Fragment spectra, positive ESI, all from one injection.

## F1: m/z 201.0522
101.0595	68	C5H9O2+
119.0702	100	C5H11O3+
137.0809	27
165.0312	7	C5H10O4P+
201.0528	34	C5H14O6P+ precursor
Assignment: Level 4: C5H14O6P+. It comes off at 136 s.

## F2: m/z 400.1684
158.1177	4	C8H16NO2+
221.1076	46	C15H13N2+
247.1230	3	C17H15N2+
269.0744	29	C15H13N2OS+
295.0899	4	C17H15N2OS+
352.2020	76	C21H26N3O2+
400.1689	100	C21H26N3O3S+ precursor
Assignment: C21H25N3O3S, seen as [M+H]+. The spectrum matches Quetiapine Sulfoxide, c1cccc2c1S(=O)c1ccccc1C(N1CCN(CCOCCO)CC1)=N2 (MSI level 2). A positional isomer or stereoisomer could give the same spectrum. It comes off at 177 s.

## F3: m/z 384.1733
158.1176	8	C8H16NO2+
253.0795	100	C15H13N2S+
279.0951	15	C17H15N2S+
384.1740	91	C21H26N3O2S+ precursor
Assignment: [M+H]+ of C21H25N3O2S: Quetiapine, OCCOCCN1CCN(C2=Nc3ccccc3Sc3ccccc32)CC1. Class: Benzothiazepines. It comes off at 225 s.
Chance of each structure for C21H25N3O2S [M+H]+: Quetiapine, OCCOCCN1CCN(C2=Nc3ccccc3Sc3ccccc32)CC1 (93%); none of these (7%)

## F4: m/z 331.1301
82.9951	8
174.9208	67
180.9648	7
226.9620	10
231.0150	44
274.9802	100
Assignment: Unassigned. It comes off at 272 s.

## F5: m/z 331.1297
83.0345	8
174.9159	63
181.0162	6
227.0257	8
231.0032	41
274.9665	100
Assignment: Unassigned. It comes off at 281 s.

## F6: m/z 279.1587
149.0232	100	C8H5O3+
Assignment: Likely formula C16H22O4 ([M+H]+, ion C16H23O4+). Class: Benzene and substituted derivatives. It comes off at 310 s.
Chance of each structure for C16H22O4 [M+H]+: Dibutyl phthalate, CCCCOC(=O)c1ccccc1C(=O)OCCCC (46%); Diisobutyl phthalate, CC(C)COC(=O)c1ccccc1C(=O)OCC(C)C (8%); Octyl hydrogen phthalate, CCCCCCCCOC(=O)c1ccccc1C(=O)O (6%); none of these (40%)

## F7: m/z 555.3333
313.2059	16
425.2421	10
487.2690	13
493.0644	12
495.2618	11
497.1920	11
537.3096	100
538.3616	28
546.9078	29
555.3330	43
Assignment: No annotation. It comes off at 347 s.

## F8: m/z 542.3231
104.1069	43	C5H14NO+
184.0734	100	C5H15NO4P+
524.3144	9	C28H47NO6P+
542.3250	15	C28H49NO7P+ precursor
Assignment: Fragments are those of a lysophosphatidylcholine. Mass fits LPC 20:5, C28H48NO7P, as [M+H]+. Double-bond position and branching are not determined. It comes off at 354 s.

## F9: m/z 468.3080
104.1069	46	C5H14NO+
184.0733	100	C5H15NO4P+
285.2427	4	C17H33O3+
450.2985	12	C22H45NO6P+
468.3090	31	C22H47NO7P+ precursor
Assignment: lysophosphatidylcholine; LPC 14:0; C22H46NO7P; [M+H]+. It comes off at 369 s.

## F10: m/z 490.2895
104.1068	41	C5H14NO+
146.9818	7	C2H5NaO4P+
285.2426	5	C17H33O3+
431.2169	100	C19H37NaO7P+
490.2903	10	C22H46NNaO7P+ precursor
Assignment: LPC 14:0, C22H46NO7P, [M+Na]+ (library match). Branching and the place of the chain on the backbone are not determined. It comes off at 376 s.

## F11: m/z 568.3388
104.1069	45	C5H14NO+
184.0735	100	C5H15NO4P+
550.3299	9	C30H49NO6P+
568.3403	15	C30H51NO7P+ precursor
Assignment: lysophosphatidylcholine; LPC 22:6; C30H50NO7P; [M+H]+. It comes off at 391 s.

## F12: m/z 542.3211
146.9820	62	C2H5NaO4P+
337.2744	28	C21H37O3+
359.2564	8	C21H36NaO3+
483.2487	100	C23H41NaO7P+
542.3224	33	C26H50NNaO7P+ precursor
Assignment: Likely formula C26H50NO7P ([M+Na]+, ion C26H50NNaO7P+). Class: Glycerophospholipids. It comes off at 395 s.

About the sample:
Instrument: LTQ Velos ETD
Study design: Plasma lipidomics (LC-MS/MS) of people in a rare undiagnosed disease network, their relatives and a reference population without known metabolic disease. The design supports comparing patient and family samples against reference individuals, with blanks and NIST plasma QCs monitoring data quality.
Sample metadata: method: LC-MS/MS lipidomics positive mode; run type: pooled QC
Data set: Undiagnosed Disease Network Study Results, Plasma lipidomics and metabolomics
